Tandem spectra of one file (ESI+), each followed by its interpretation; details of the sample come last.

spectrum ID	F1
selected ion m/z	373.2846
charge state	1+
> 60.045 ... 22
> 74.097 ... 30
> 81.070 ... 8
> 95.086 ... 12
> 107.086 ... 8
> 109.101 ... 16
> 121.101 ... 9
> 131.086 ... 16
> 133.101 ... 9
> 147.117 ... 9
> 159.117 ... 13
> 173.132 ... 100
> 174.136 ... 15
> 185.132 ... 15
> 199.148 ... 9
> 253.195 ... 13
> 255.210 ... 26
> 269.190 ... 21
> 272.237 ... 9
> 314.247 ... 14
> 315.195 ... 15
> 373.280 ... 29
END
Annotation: Ion formula C23H37N2O2+; adduct and structure open. Another ion of the same compound would help confirm this. RT = 5.9 min

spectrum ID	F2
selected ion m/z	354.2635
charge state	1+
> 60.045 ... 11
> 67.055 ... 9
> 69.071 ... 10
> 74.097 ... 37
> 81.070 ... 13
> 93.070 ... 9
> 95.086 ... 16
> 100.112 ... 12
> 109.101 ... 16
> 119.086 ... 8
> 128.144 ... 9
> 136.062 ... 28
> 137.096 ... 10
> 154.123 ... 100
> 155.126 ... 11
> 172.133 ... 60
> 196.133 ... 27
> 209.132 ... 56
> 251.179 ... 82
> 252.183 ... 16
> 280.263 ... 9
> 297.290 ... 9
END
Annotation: Likely formula C20H35NO4 ([M+H]+, ion C20H36NO4+). RT = 5.9 min

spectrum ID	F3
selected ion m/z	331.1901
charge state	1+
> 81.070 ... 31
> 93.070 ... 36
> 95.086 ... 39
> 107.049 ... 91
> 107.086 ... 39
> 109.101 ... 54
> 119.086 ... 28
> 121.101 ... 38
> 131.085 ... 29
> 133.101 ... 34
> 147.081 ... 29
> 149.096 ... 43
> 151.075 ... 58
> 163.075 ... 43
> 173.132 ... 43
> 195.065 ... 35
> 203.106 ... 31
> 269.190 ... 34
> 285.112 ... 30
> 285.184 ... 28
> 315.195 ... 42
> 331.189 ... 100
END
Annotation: Unknown. RT = 6.1 min

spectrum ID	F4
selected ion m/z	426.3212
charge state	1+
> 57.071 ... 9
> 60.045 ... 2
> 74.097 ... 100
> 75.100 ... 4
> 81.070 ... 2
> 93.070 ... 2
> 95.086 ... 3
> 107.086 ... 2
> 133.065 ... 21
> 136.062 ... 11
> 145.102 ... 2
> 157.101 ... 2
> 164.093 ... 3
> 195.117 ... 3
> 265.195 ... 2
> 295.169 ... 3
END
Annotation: Assigned ions: 133.065 C9H9O+, 57.071 C4H9+. Ion formula C24H44NO5+; adduct and structure open. RT = 6.1 min

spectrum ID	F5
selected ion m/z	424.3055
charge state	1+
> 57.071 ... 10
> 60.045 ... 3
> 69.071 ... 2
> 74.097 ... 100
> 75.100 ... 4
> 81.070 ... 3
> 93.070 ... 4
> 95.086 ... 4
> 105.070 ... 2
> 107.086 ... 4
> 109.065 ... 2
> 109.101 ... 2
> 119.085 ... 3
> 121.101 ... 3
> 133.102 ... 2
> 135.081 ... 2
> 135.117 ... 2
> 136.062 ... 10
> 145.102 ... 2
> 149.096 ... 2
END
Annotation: Ion formula C24H42NO5+; adduct and structure open. RT = 6.2 min

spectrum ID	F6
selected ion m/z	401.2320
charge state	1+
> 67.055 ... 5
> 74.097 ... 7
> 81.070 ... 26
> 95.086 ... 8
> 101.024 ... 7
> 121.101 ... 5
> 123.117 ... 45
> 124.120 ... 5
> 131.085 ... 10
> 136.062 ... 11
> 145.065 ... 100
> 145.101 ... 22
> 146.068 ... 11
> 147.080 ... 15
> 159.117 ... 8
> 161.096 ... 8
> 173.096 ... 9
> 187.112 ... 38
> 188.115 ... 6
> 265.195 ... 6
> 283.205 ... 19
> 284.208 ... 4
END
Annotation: Ion formula C24H33O5+; adduct and structure open. RT = 6.2 min

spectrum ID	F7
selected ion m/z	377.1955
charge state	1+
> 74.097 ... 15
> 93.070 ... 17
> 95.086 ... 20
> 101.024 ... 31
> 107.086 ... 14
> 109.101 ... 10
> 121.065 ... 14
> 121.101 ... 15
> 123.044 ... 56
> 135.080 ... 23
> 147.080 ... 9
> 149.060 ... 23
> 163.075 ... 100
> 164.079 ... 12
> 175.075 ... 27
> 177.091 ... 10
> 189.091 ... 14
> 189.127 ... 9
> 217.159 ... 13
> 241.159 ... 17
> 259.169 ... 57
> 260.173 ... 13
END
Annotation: Main product ions: 259.169 C17H23O2+, 163.075 C10H11O2+, 123.044 C7H7O2+. Likely formula C21H28O6 ([M+H]+, ion C21H29O6+). RT = 6.2 min.
Structure candidates for C21H28O6 [M+H]+, most likely first: CC1(COC(=O)CCC(=O)O)CCCC2(C)C3CCC(=O)C=C3C(=O)CC12, p=0.20; not listed, p=0.80

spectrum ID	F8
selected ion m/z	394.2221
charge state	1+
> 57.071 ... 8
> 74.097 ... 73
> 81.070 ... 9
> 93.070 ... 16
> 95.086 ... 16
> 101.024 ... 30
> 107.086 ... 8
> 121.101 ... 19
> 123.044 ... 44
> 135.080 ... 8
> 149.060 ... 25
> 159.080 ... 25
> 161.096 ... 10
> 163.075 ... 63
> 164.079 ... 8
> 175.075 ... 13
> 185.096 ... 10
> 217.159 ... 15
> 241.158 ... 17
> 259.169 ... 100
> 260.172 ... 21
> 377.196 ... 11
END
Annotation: Peaks explained: 259.169 C17H23O2+, 163.075 C10H11O2+, 123.044 C7H7O2+. Ion formula C21H32NO6+; adduct and structure open. RT = 6.3 min

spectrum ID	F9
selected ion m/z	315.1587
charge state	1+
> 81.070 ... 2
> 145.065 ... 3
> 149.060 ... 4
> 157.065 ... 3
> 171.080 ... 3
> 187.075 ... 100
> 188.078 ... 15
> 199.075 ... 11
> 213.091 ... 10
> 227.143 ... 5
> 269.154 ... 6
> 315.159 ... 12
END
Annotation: Ion formula C19H23O4+; adduct and structure open. Likely class: Prenol lipids. RT = 6.3 min

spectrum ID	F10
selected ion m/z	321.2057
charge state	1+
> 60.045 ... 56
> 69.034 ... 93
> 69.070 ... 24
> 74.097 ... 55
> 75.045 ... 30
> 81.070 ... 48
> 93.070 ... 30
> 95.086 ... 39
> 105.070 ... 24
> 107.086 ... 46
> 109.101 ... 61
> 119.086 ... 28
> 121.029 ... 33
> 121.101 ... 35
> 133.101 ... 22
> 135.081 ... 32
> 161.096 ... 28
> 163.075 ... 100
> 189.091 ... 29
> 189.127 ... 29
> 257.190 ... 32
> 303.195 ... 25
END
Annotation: Peaks explained: 163.075 C10H11O2+, 69.034 C4H5O+. Likely formula C19H28O4 ([M+H]+, ion C19H29O4+). RT = 6.3 min

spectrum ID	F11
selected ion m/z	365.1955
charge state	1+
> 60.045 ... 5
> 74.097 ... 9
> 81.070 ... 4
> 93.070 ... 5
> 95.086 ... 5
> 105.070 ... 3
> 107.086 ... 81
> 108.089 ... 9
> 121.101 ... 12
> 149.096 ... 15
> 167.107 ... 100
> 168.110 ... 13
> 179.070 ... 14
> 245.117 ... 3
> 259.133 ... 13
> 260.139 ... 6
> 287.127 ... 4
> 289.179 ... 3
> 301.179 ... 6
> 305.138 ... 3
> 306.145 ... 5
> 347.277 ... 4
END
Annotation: Main product ions: 259.133 C16H19O3+, 179.070 C10H11O3+, 167.107 C10H15O2+, 149.096 C10H13O+, 107.086 C8H11+, 93.070 C7H9+. Likely formula C20H28O6 ([M+H]+, ion C20H29O6+). RT = 6.3 min

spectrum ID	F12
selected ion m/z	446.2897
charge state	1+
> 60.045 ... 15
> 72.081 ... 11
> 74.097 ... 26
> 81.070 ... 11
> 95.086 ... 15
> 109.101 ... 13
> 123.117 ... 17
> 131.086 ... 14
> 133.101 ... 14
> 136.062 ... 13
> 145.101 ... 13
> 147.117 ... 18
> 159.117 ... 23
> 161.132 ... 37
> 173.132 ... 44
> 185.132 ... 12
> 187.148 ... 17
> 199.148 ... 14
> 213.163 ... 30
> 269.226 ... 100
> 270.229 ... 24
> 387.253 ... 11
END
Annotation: Ion formula C26H40NO5+; adduct and structure open. RT = 6.3 min

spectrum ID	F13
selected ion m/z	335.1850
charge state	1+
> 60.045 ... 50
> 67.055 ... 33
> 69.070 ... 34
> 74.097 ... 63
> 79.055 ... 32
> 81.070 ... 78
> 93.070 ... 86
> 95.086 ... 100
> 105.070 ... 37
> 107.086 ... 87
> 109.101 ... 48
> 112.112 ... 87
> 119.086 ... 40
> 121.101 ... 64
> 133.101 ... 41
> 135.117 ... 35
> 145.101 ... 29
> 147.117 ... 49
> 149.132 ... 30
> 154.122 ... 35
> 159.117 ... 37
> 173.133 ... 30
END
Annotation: Ion formula C19H27O5+; adduct and structure open. Another ion of the same compound would help confirm this. RT = 6.3 min

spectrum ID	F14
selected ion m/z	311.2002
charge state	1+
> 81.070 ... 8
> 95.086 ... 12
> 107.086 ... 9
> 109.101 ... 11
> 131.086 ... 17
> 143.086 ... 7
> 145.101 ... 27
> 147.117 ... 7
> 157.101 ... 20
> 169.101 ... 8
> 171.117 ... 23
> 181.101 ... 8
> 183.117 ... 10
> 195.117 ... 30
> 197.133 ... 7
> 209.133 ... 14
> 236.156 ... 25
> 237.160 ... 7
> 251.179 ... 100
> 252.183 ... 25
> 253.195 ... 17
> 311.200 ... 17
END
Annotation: Main product ions: 253.195 C19H25+, 251.179 C19H23+, 209.133 C16H17+, 195.117 C15H15+, 109.101 C8H13+, 95.086 C7H11+. Ion formula C21H27O2+; adduct and structure open. RT = 6.4 min.
Structure candidates, most likely first: Methyl 7,15-dihydroxydehydroabietate, COC(=O)C1(C)CCCC2(C)c3ccc(C(C)(C)O)cc3C(O)CC12 as [M+H-2H2O]+, p=0.14; COC(=O)C1(C)CCCC2(C)C1=CC(O)c1cc(C(C)C)ccc12 as [M+H-H2O]+, p=0.14; not listed, p=0.72

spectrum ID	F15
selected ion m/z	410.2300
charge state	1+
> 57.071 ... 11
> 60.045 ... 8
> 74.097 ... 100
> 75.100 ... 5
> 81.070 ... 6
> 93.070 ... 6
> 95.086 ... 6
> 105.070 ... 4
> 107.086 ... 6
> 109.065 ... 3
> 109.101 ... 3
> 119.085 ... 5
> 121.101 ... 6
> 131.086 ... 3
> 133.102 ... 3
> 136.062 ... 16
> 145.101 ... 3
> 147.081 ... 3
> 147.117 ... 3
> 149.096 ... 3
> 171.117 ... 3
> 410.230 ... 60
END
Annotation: Ion formula C23H33NNaO4+; adduct and structure open. Another ion of the same compound would help confirm this. RT = 6.4 min

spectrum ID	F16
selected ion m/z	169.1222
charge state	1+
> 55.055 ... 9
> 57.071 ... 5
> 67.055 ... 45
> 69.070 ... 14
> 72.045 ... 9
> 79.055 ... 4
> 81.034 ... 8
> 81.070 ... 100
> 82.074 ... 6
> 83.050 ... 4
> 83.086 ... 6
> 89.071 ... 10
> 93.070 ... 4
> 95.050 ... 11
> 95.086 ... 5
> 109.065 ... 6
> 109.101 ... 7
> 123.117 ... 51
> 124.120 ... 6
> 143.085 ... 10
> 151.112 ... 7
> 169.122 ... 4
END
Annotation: Ion formula C10H17O2+; adduct and structure open. RT = 6.4 min

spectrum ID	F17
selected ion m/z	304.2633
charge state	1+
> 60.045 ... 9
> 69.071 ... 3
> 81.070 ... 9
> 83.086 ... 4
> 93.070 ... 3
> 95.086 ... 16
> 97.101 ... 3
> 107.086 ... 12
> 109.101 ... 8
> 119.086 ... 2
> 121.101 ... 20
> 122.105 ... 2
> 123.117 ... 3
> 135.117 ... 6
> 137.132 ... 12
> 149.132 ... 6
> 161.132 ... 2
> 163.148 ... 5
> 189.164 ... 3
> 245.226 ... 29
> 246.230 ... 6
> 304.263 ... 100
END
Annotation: Assigned ions: 245.226 C18H29+, 137.132 C10H17+, 107.086 C8H11+, 95.086 C7H11+. Ion formula C20H34NO+; adduct and structure open. RT = 6.4 min

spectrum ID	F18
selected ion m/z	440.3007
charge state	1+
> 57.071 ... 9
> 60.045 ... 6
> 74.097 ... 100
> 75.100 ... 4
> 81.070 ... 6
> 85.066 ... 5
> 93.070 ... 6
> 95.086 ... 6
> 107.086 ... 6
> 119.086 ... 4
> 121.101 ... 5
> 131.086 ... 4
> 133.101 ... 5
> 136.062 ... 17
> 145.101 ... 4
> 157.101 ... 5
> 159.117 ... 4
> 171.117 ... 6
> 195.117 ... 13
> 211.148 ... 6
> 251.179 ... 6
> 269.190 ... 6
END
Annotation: Ion formula C24H42NO6+; adduct and structure open. RT = 6.5 min

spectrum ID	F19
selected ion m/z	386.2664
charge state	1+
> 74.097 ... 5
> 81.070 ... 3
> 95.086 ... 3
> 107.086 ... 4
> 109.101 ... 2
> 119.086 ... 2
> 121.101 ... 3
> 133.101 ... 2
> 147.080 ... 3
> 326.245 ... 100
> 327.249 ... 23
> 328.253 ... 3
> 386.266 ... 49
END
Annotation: Likely formula C22H37NO3 ([M+Na]+, ion C22H37NNaO3+). RT = 6.5 min

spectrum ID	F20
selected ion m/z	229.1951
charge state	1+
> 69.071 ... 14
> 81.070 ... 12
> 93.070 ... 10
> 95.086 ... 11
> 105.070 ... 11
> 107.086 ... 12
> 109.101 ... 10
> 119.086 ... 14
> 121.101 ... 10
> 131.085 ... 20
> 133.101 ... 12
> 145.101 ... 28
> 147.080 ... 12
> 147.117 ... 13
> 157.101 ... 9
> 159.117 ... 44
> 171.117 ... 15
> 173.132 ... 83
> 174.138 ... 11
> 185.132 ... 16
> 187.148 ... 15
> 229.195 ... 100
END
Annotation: Peaks explained: 187.148 C14H19+, 185.132 C14H17+. Ion formula C17H25+; adduct and structure open. RT = 6.5 min

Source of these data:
Source given for the study: environmental samples
Instrument: Q Exactive HF
Preparation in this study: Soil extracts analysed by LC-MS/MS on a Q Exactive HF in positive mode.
Material: forest soil
Method: positive mode LC-MS/MS, Q Exactive HF
Setting: forest
Dataset: Tuebingen Forest Soil Meta-Metabolome
